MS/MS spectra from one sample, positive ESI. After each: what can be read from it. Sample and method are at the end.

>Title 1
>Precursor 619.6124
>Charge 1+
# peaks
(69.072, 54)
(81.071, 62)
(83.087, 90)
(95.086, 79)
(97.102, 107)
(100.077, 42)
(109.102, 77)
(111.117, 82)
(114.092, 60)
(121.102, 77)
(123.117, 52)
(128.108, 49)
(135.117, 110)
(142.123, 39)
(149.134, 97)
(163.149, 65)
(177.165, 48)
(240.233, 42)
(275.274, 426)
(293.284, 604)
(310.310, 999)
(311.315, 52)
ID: Ion formula C40H79N2O2+; adduct and structure open. (p = 0.93). RT = 559 s.
Assigned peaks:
- 310.310 C20H40NO+
- 293.284 C20H37O+
- 275.274 C20H35+
- 240.233 C15H30NO+
- 177.165 C13H21+
- 163.149 C12H19+
- 149.134 C11H17+
- 135.117 C10H15+
- 128.108 C7H14NO+
- 123.117 C9H15+
- 121.102 C9H13+
- 114.092 C6H12NO+
- 111.117 C8H15+
- 109.102 C8H13+
- 100.077 C5H10NO+
- 97.102 C7H13+
- 95.086 C7H11+
- 83.087 C6H11+
- 81.071 C6H9+

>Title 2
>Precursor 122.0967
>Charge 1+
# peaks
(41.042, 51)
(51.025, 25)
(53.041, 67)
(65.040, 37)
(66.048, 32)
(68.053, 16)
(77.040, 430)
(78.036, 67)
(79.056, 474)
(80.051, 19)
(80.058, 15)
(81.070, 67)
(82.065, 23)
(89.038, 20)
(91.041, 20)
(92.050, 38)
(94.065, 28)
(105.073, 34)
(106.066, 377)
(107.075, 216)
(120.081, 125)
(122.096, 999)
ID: Likely formula C8H11N ([M+H]+, ion C8H12N+). (p = 0.99). RT = 572 s.
Ranked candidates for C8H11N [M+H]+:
- 2,4,6-Trimethylpyridine, Cc1cc(C)nc(C)c1: 0.15
- 2,3,6-trimethylpyridine, Cc1ccc(C)c(C)n1: 0.06
- 2,3,5-Trimethylpyridine, Cc1cnc(C)c(C)c1: 0.04
- not listed: 0.75
Assigned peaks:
- 122.096 C8H12N+ (precursor)
- 106.066 C7H8N+ (loss of CH4)
- 94.065 C6H8N+ (loss of C2H4)
- 92.050 C6H6N+ (loss of C2H6)
- 82.065 C5H8N+ (loss of C3H4)
- 81.070 C6H9+ (loss of C2H3N)
- 79.056 C6H7+ (loss of C2H5N)
- 78.036 C5H4N+ (loss of C3H8)
- 77.040 C6H5+ (loss of C2H7N)
- 65.040 C5H5+ (loss of C3H7N)
- 51.025 C4H3+ (loss of C4H9N)

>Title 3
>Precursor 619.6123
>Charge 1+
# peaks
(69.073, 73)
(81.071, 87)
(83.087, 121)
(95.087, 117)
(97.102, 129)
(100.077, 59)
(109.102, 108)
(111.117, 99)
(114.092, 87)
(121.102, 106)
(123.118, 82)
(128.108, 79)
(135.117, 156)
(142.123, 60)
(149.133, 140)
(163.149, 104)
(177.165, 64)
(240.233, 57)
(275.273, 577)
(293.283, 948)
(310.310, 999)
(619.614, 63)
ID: Ion formula C40H79N2O2+; adduct and structure open. (p = 0.93). RT = 565 s.
Assigned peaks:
- 619.614 C40H79N2O2+ (precursor)
- 310.310 C20H40NO+
- 293.283 C20H37O+
- 240.233 C15H30NO+
- 177.165 C13H21+
- 163.149 C12H19+
- 149.133 C11H17+
- 142.123 C8H16NO+
- 135.117 C10H15+
- 128.108 C7H14NO+
- 123.118 C9H15+
- 121.102 C9H13+
- 114.092 C6H12NO+
- 111.117 C8H15+
- 109.102 C8H13+
- 100.077 C5H10NO+
- 97.102 C7H13+
- 95.087 C7H11+
- 83.087 C6H11+
- 81.071 C6H9+

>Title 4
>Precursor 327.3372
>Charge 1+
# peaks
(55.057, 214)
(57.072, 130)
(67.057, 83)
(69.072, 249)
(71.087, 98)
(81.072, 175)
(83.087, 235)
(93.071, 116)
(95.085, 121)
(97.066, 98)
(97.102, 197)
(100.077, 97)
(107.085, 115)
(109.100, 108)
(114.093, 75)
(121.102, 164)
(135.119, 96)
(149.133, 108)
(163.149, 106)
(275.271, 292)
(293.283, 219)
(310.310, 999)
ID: Likely formula C20H42N2O ([M+H]+, ion C20H43N2O+). (p = 0.87). RT = 561 s.
Assigned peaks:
- 310.310 C20H40NO+ (loss of NH3)
- 163.149 C12H19+ (loss of C8H24N2O)
- 149.133 C11H17+ (loss of C9H26N2O)
- 135.119 C10H15+ (loss of C10H28N2O)
- 121.102 C9H13+
- 114.093 C6H12NO+
- 109.100 C8H13+
- 107.085 C8H11+
- 100.077 C5H10NO+
- 97.102 C7H13+
- 97.066 C6H9O+
- 95.085 C7H11+
- 93.071 C7H9+
- 83.087 C6H11+
- 81.072 C6H9+
- 71.087 C5H11+
- 69.072 C5H9+

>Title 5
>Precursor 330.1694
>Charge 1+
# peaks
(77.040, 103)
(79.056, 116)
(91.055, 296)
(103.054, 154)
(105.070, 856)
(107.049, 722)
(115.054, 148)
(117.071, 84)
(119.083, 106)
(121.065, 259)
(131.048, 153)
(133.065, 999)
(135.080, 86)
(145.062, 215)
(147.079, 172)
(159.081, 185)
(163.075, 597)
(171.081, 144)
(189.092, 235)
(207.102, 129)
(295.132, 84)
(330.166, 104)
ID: C19H20O4, [M+NH4]+: 2,2`-{Methylenebis[(4,1-phenylene)oxymethylene]}bis(oxirane) or an isomer (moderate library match). c1cc(OCC2CO2)ccc1Cc1ccc(OCC2CO2)cc1. RT = 577 s.
Assigned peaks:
- 189.092 C12H13O2+ (loss of C7H11NO2)
- 171.081 C12H11O+ (loss of C7H13NO3)
- 163.075 C10H11O2+ (loss of C9H13NO2)
- 159.081 C11H11O+ (loss of C8H13NO3)
- 147.079 C10H11O+ (loss of C9H13NO3)
- 133.065 C9H9O+ (loss of C10H15NO3)
- 121.065 C8H9O+
- 117.071 C9H9+
- 115.054 C9H7+
- 107.049 C7H7O+
- 103.054 C8H7+
- 91.055 C7H7+
- 79.056 C6H7+
- 77.040 C6H5+

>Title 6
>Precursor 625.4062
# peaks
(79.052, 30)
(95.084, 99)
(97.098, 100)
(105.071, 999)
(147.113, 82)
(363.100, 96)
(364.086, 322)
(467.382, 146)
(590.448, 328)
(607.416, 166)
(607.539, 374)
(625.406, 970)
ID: No confident match or formula. RT = 585 s

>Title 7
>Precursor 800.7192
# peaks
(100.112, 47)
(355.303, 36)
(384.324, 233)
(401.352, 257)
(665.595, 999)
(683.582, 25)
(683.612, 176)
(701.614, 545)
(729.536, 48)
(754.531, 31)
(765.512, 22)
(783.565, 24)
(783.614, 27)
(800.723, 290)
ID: Unknown. RT = 556 s

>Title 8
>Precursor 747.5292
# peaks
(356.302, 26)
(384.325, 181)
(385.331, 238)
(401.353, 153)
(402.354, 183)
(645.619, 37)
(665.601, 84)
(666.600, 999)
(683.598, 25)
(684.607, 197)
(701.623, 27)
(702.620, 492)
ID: Unknown. RT = 556 s

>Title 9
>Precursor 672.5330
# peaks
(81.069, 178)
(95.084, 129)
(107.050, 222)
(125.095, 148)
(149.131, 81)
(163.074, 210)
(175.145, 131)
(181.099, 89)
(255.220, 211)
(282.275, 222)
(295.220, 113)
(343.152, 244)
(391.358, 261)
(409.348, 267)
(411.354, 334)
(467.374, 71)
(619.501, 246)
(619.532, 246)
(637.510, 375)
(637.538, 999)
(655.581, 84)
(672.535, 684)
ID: No annotation. RT = 582 s

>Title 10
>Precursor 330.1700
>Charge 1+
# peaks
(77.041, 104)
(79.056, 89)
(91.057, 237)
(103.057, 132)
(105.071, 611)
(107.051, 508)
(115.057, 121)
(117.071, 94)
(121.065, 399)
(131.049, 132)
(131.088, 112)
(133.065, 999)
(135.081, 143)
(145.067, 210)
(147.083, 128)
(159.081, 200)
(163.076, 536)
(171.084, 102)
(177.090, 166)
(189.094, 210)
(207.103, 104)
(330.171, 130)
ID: Formula C19H20O4, ion [M+NH4]+. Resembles 2,2`-{Methylenebis[(4,1-phenylene)oxymethylene]}bis(oxirane) (c1cc(OCC2CO2)ccc1Cc1ccc(OCC2CO2)cc1) but not peak for peak; possibly an isomer. RT = 573 s.
Assigned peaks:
- 330.171 C19H24NO4+ (precursor)
- 189.094 C12H13O2+ (loss of C7H11NO2)
- 163.076 C10H11O2+ (loss of C9H13NO2)
- 159.081 C11H11O+ (loss of C8H13NO3)
- 147.083 C10H11O+ (loss of C9H13NO3)
- 133.065 C9H9O+ (loss of C10H15NO3)
- 121.065 C8H9O+
- 117.071 C9H9+
- 107.051 C7H7O+
- 79.056 C6H7+

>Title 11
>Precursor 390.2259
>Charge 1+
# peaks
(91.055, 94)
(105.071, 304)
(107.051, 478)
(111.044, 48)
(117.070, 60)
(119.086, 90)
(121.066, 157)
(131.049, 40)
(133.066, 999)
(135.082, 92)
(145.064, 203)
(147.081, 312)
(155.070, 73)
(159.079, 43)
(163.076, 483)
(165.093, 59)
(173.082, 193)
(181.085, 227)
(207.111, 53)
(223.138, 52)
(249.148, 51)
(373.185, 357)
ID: Ion formula C22H32NO5+; adduct and structure open. (p = 0.99). RT = 577 s.
Assigned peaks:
- 249.148 C15H21O3+ (loss of C7H11NO2)
- 181.085 C10H13O3+
- 173.082 C8H13O4+
- 165.093 C10H13O2+
- 163.076 C10H11O2+
- 155.070 C8H11O3+
- 147.081 C10H11O+
- 145.064 C10H9O+
- 135.082 C9H11O+
- 133.066 C9H9O+
- 131.049 C9H7O+
- 121.066 C8H9O+
- 119.086 C9H11+
- 117.070 C9H9+
- 111.044 C6H7O2+
- 107.051 C7H7O+
- 105.071 C8H9+
- 91.055 C7H7+

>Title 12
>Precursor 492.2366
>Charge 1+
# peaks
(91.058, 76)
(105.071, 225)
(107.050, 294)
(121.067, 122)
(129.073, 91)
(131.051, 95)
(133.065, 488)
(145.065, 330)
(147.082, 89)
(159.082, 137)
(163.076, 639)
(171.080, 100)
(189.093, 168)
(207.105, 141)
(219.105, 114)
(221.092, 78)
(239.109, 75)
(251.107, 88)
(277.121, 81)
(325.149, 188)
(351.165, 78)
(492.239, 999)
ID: Ion formula C29H34NO6+; adduct and structure open. (p = 0.99). RT = 576 s.
Assigned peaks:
- 492.239 C29H34NO6+ (precursor)
- 277.121 C19H17O2+
- 251.107 C17H15O2+
- 239.109 C16H15O2+
- 189.093 C12H13O2+
- 171.080 C12H11O+
- 163.076 C10H11O2+
- 159.082 C11H11O+
- 147.082 C10H11O+
- 145.065 C10H9O+
- 133.065 C9H9O+
- 131.051 C9H7O+
- 121.067 C8H9O+
- 107.050 C7H7O+
- 105.071 C8H9+

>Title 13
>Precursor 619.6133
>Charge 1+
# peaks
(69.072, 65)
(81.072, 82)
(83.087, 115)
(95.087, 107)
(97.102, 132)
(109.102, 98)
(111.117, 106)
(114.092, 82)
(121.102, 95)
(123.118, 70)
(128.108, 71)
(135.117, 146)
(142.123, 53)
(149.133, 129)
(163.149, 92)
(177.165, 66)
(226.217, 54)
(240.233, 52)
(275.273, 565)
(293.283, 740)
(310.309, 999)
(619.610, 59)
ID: Ion formula C40H79N2O2+; adduct and structure open. (p = 0.93). RT = 561 s.
Assigned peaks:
- 619.610 C40H79N2O2+ (precursor)
- 310.309 C20H40NO+
- 293.283 C20H37O+
- 240.233 C15H30NO+
- 226.217 C14H28NO+
- 177.165 C13H21+
- 163.149 C12H19+
- 149.133 C11H17+
- 142.123 C8H16NO+
- 135.117 C10H15+
- 128.108 C7H14NO+
- 123.118 C9H15+
- 121.102 C9H13+
- 114.092 C6H12NO+
- 111.117 C8H15+
- 109.102 C8H13+
- 97.102 C7H13+
- 95.087 C7H11+
- 83.087 C6H11+
- 81.072 C6H9+
- 69.072 C5H9+

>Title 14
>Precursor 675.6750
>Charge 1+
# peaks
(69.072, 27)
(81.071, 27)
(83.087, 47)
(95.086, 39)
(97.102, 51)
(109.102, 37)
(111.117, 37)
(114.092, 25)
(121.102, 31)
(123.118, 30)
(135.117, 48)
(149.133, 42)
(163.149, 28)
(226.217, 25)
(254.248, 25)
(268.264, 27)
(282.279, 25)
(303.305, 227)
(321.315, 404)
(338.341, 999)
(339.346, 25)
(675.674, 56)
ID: Ion formula C44H87N2O2+; adduct and structure open. (p = 0.98). RT = 586 s.
Assigned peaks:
- 675.674 C44H87N2O2+ (precursor)
- 338.341 C22H44NO+
- 321.315 C22H41O+
- 149.133 C11H17+
- 135.117 C10H15+
- 97.102 C7H13+
- 83.087 C6H11+

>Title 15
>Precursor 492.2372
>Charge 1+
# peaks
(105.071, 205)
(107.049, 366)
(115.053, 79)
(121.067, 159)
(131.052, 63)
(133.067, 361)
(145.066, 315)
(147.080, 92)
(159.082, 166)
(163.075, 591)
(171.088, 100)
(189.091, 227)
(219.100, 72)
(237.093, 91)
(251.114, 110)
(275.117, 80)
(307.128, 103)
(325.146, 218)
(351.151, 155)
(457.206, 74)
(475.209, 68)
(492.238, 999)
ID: Ion formula C29H34NO6+; adduct and structure open. (p = 0.99). RT = 580 s.
Assigned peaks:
- 492.238 C29H34NO6+ (precursor)
- 475.209 C29H31O6+ (loss of NH3)
- 457.206 C29H29O5+ (loss of H2O + NH3)
- 325.146 C20H21O4+ (loss of C9H13NO2)
- 237.093 C16H13O2+
- 219.100 C13H15O3+
- 189.091 C12H13O2+
- 163.075 C10H11O2+
- 159.082 C11H11O+
- 147.080 C10H11O+
- 145.066 C10H9O+
- 133.067 C9H9O+
- 115.053 C9H7+
- 107.049 C7H7O+
- 105.071 C8H9+

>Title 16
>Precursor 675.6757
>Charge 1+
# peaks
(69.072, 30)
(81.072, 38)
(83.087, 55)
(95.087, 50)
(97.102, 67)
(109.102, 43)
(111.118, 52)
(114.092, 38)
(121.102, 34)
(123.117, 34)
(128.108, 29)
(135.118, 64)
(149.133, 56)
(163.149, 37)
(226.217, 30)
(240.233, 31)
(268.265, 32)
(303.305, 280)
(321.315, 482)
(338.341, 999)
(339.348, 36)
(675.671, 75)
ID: Ion formula C44H87N2O2+; adduct and structure open. (p = 0.98). RT = 586 s.
Assigned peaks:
- 675.671 C44H87N2O2+ (precursor)
- 338.341 C22H44NO+
- 321.315 C22H41O+
- 149.133 C11H17+
- 135.118 C10H15+
- 111.118 C8H15+
- 109.102 C8H13+
- 97.102 C7H13+
- 95.087 C7H11+
- 83.087 C6H11+

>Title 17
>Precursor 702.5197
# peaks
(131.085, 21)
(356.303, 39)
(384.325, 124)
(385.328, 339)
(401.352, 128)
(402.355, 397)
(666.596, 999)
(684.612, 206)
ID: No annotation. RT = 563 s

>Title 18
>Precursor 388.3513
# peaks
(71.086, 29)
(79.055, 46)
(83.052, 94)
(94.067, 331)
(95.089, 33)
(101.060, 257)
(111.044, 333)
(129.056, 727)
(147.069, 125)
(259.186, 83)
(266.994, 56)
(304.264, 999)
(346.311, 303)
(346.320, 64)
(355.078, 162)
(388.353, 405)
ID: Unassigned. RT = 565 s

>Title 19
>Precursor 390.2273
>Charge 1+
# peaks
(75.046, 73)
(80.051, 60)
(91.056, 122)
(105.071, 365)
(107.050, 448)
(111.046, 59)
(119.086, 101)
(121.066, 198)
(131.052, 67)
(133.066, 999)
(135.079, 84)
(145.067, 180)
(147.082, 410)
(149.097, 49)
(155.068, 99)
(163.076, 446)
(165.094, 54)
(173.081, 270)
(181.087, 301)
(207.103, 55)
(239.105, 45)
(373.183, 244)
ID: Ion formula C22H32NO5+; adduct and structure open. (p = 0.99). RT = 569 s.
Assigned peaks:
- 207.103 C12H15O3+ (loss of C10H17NO2)
- 181.087 C10H13O3+
- 173.081 C8H13O4+
- 163.076 C10H11O2+
- 149.097 C10H13O+
- 147.082 C10H11O+
- 135.079 C9H11O+
- 133.066 C9H9O+
- 121.066 C8H9O+
- 119.086 C9H11+
- 111.046 C6H7O2+
- 107.050 C7H7O+
- 105.071 C8H9+
- 91.056 C7H7+
- 75.046 C3H7O2+

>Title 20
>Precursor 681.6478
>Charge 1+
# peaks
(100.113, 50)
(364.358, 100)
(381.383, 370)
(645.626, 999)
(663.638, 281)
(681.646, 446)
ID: Likely formula C42H84N2O4 ([M+H]+, ion C42H85N2O4+). Class: Fatty Acyls. (p = 0.98). RT = 577 s.
Ranked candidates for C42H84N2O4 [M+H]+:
- CCCCCCC(O)CCCCCCCCCCC(=O)NCCCCCCNC(=O)CCCCCCCCCCC(O)CCCCCC: 0.30
- CCCCCCCCC(O)CCCCCCCCC(=O)NCCCCCCNC(=O)CCCCCCCCC(O)CCCCCCCC: 0.05
- not listed: 0.65
Assigned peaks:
- 681.646 C42H85N2O4+ (precursor)
- 663.638 C42H83N2O3+ (loss of H2O)
- 645.626 C42H81N2O2+ (loss of 2 H2O)
- 381.383 C24H49N2O+
- 364.358 C24H46NO+
- 100.113 C6H14N+

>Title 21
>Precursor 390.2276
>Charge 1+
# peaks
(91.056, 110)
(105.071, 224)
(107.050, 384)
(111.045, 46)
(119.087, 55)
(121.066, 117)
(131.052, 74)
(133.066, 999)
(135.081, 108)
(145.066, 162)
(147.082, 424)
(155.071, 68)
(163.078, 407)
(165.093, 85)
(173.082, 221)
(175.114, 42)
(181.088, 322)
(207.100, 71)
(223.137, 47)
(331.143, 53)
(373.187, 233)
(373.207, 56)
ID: Ion formula C22H32NO5+; adduct and structure open. (p = 0.99). RT = 581 s.
Assigned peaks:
- 207.100 C12H15O3+ (loss of C10H17NO2)
- 181.088 C10H13O3+
- 175.114 C12H15O+
- 173.082 C8H13O4+
- 165.093 C10H13O2+
- 155.071 C8H11O3+
- 147.082 C10H11O+
- 145.066 C10H9O+
- 135.081 C9H11O+
- 133.066 C9H9O+
- 121.066 C8H9O+
- 119.087 C9H11+
- 111.045 C6H7O2+
- 107.050 C7H7O+
- 105.071 C8H9+
- 91.056 C7H7+

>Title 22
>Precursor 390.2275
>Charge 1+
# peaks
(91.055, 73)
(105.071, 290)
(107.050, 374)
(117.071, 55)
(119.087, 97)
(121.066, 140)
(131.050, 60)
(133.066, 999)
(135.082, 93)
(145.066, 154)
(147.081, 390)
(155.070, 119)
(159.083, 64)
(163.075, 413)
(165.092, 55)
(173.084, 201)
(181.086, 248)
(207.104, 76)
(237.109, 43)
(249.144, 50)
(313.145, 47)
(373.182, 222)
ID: Ion formula C22H32NO5+; adduct and structure open. (p = 0.99). RT = 573 s.
Assigned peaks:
- 313.145 C19H21O4+ (loss of C3H11NO)
- 207.104 C12H15O3+ (loss of C10H17NO2)
- 181.086 C10H13O3+
- 165.092 C10H13O2+
- 163.075 C10H11O2+
- 155.070 C8H11O3+
- 147.081 C10H11O+
- 145.066 C10H9O+
- 135.082 C9H11O+
- 133.066 C9H9O+
- 131.050 C9H7O+
- 121.066 C8H9O+
- 119.087 C9H11+
- 117.071 C9H9+
- 107.050 C7H7O+
- 105.071 C8H9+
- 91.055 C7H7+

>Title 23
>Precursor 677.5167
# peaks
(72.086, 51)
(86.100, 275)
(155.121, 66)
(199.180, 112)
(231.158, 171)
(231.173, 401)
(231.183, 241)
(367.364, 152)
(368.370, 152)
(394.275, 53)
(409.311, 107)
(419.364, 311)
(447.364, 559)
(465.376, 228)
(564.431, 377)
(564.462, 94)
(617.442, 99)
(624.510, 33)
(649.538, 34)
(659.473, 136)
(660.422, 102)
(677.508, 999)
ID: No annotation. RT = 563 s

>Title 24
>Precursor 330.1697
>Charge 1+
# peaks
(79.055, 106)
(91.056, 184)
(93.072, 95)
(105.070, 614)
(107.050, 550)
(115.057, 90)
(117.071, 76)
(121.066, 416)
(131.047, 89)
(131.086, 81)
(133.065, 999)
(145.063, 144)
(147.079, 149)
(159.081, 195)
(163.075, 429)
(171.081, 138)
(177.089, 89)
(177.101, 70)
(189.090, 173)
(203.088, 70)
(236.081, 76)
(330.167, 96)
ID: Tentative: 2,2`-{Methylenebis[(4,1-phenylene)oxymethylene]}bis(oxirane) (C19H20O4, [M+NH4]+), c1cc(OCC2CO2)ccc1Cc1ccc(OCC2CO2)cc1, or a close isomer. RT = 580 s.
Assigned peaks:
- 330.167 C19H24NO4+ (precursor)
- 189.090 C12H13O2+ (loss of C7H11NO2)
- 171.081 C12H11O+ (loss of C7H13NO3)
- 163.075 C10H11O2+ (loss of C9H13NO2)
- 159.081 C11H11O+ (loss of C8H13NO3)
- 147.079 C10H11O+ (loss of C9H13NO3)
- 133.065 C9H9O+ (loss of C10H15NO3)
- 121.066 C8H9O+
- 117.071 C9H9+
- 107.050 C7H7O+
- 93.072 C7H9+
- 91.056 C7H7+
- 79.055 C6H7+

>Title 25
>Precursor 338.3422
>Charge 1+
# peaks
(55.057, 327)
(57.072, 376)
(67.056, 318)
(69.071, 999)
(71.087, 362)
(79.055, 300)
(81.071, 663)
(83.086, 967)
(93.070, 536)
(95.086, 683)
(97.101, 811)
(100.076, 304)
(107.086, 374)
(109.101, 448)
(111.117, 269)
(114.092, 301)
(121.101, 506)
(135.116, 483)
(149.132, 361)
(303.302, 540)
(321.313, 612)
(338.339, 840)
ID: Ion formula C22H44NO+; adduct and structure open. Class: Fatty Acyls. (p = 1.00). RT = 586 s.
Assigned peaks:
- 338.339 C22H44NO+ (precursor)
- 321.313 C22H41O+ (loss of NH3)
- 149.132 C11H17+ (loss of C11H27NO)
- 135.116 C10H15+
- 121.101 C9H13+
- 114.092 C6H12NO+
- 111.117 C8H15+
- 109.101 C8H13+
- 107.086 C8H11+
- 100.076 C5H10NO+
- 97.101 C7H13+
- 95.086 C7H11+
- 93.070 C7H9+
- 83.086 C6H11+
- 81.071 C6H9+
- 79.055 C6H7+
- 71.087 C5H11+
- 69.071 C5H9+
- 67.056 C5H7+

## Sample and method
MS platform: TripleTOF 5600
Run type: pooled QC
Method: positive mode, TripleTOF 5600
Dataset: Nitrogen deposition soil samples
Tags: untargeted soil metabolomics
